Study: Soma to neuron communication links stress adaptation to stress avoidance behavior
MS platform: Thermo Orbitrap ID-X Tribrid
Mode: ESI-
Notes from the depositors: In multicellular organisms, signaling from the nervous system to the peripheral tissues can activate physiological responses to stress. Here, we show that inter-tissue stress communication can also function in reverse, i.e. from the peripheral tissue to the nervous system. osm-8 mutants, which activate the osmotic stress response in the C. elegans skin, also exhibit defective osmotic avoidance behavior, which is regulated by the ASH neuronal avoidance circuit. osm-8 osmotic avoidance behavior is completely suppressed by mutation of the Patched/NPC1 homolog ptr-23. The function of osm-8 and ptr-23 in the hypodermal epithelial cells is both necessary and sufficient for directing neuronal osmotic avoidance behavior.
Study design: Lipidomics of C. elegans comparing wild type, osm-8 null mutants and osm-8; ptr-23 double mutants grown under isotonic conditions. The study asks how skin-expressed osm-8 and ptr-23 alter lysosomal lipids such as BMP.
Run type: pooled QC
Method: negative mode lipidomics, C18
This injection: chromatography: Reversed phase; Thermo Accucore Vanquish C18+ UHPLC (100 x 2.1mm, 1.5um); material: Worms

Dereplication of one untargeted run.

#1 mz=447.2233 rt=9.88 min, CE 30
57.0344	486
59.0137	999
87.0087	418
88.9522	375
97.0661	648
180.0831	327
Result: Ion formula C21H35O10-; adduct and structure open.
Peaks:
- 57.0344 C3H5O-
- 59.0137 C2H3O2-
- 87.0087 C3H3O3-
- 97.0661 C6H9O-

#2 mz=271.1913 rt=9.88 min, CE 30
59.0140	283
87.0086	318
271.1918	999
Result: Ion formula C15H27O4-; adduct and structure open.
Peaks:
- 59.0140 C2H3O2-
- 87.0086 C3H3O3-
- 271.1918 precursor

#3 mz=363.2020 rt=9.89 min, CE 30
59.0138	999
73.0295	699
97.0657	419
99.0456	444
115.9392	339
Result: Ion formula C17H31O8-; adduct and structure open.
Peaks:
- 59.0138 C2H3O2-
- 73.0295 C3H5O2-
- 97.0657 C6H9O-
- 99.0456 C5H7O2-

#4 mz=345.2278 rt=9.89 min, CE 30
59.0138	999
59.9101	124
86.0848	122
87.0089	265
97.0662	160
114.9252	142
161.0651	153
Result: Ion formula C18H33O6-; adduct and structure open.
Peaks:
- 59.0138 C2H3O2-
- 87.0089 C3H3O3-
- 97.0662 C6H9O-

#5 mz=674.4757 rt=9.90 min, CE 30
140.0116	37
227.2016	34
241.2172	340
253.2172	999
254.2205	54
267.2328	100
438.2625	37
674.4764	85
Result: phosphatidylethanolamine; PE 15:0_16:1; C36H70NO8P; [M-H]-. Double-bond positions are not determined.
Peaks:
- 241.2172 C15H29O2-
- 253.2172 C16H29O2-
- 267.2328 C17H31O2-
- 674.4764 precursor

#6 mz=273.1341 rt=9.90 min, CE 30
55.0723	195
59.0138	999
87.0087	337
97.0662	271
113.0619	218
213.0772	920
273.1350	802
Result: Ion formula C13H21O6-; adduct and structure open.
Peaks:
- 59.0138 C2H3O2-
- 87.0087 C3H3O3-
- 97.0662 C6H9O-
- 213.0772 C10H13O5- loss of C3H8O
- 273.1350 precursor

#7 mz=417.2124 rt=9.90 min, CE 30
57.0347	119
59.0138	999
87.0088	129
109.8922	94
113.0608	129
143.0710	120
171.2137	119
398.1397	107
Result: Ion formula C20H33O9-; adduct and structure open.
Peaks:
- 57.0347 C3H5O-
- 59.0138 C2H3O2-
- 87.0088 C3H3O3-
- 113.0608 C6H9O2-
- 143.0710 C7H11O3-

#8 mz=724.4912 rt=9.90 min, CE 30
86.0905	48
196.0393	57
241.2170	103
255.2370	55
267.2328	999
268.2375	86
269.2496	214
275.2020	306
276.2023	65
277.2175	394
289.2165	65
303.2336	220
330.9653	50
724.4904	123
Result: Fragments are those of a phosphatidylethanolamine. Mass fits PE 35:4, C40H72NO8P, as [M-H]-. Sum composition; the individual chains are not resolved.
Peaks:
- 241.2170 C15H29O2-
- 267.2328 C17H31O2-
- 275.2020 C18H27O2-
- 277.2175 C18H29O2-
- 289.2165 C19H29O2-
- 303.2336 C20H31O2-
- 724.4904 precursor

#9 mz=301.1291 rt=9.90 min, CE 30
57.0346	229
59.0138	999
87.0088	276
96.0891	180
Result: Ion formula C14H21O7-; adduct and structure open.
Peaks:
- 57.0346 C3H5O-
- 59.0138 C2H3O2-
- 87.0088 C3H3O3-

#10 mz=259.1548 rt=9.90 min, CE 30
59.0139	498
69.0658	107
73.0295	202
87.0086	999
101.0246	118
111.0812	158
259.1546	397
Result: Ion formula C13H23O5-; adduct and structure open.
Peaks:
- 59.0139 C2H3O2-
- 73.0295 C3H5O2-
- 87.0086 C3H3O3-
- 101.0246 C4H5O3-
- 111.0812 C7H11O-
- 259.1546 precursor

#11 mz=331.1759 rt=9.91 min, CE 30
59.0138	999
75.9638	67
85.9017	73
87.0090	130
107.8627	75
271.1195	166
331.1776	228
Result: Ion formula C16H27O7-; adduct and structure open.
Peaks:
- 59.0138 C2H3O2-
- 87.0090 C3H3O3-
- 271.1195 C13H19O6- loss of C3H8O
- 331.1776 precursor

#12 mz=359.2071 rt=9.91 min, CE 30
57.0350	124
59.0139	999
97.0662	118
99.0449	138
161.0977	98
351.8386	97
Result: Ion formula C18H31O7-; adduct and structure open.
Peaks:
- 57.0350 C3H5O-
- 59.0139 C2H3O2-
- 97.0662 C6H9O-
- 99.0449 C5H7O2-
- 161.0977 C11H13O-

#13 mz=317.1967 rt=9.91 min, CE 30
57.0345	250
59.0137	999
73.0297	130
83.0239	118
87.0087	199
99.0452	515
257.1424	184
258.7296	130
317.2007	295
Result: Ion formula C16H29O6-; adduct and structure open.
Peaks:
- 57.0345 C3H5O-
- 59.0137 C2H3O2-
- 73.0297 C3H5O2-
- 87.0087 C3H3O3-
- 99.0452 C5H7O2-
- 317.2007 precursor

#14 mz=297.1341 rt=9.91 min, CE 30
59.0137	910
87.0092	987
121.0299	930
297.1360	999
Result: Ion formula C15H21O6-; adduct and structure open.
Peaks:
- 59.0137 C2H3O2-
- 87.0092 C3H3O3-
- 121.0299 C7H5O2-
- 297.1360 precursor

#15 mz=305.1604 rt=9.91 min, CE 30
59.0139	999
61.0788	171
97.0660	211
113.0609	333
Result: Ion formula C14H25O7-; adduct and structure open.
Peaks:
- 59.0139 C2H3O2-
- 97.0660 C6H9O-
- 113.0609 C6H9O2-

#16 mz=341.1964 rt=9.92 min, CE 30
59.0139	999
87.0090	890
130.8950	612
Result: Ion formula C18H29O6-; adduct and structure open.
Peaks:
- 59.0139 C2H3O2-
- 87.0090 C3H3O3-

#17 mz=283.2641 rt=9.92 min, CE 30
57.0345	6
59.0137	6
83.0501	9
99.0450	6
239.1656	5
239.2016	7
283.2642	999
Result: Ion formula C18H35O2-; adduct and structure open. Class: Fatty Acyls. May be an in-source fragment.
Peaks:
- 57.0345 C3H5O-
- 59.0137 C2H3O2-
- 83.0501 C5H7O-
- 99.0450 C5H7O2-
- 239.2016 C15H27O2- loss of C3H8
- 283.2642 precursor

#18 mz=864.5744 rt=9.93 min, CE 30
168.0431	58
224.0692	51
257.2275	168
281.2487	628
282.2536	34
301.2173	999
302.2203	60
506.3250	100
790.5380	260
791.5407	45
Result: PC 18:1_20:5, C46H80NO8P, [M+CH3COO]-; phosphatidylcholine by its class-specific fragments. Chain lengths come from the fragments; sn-positions and double-bond positions are open.
Peaks:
- 168.0431 C4H11NO4P-
- 224.0692 C7H15NO5P-
- 257.2275 C19H29-
- 281.2487 C18H33O2-
- 301.2173 C20H29O2-
- 506.3250 C25H49NO7P-
- 790.5380 C45H77NO8P- loss of C3H6O2
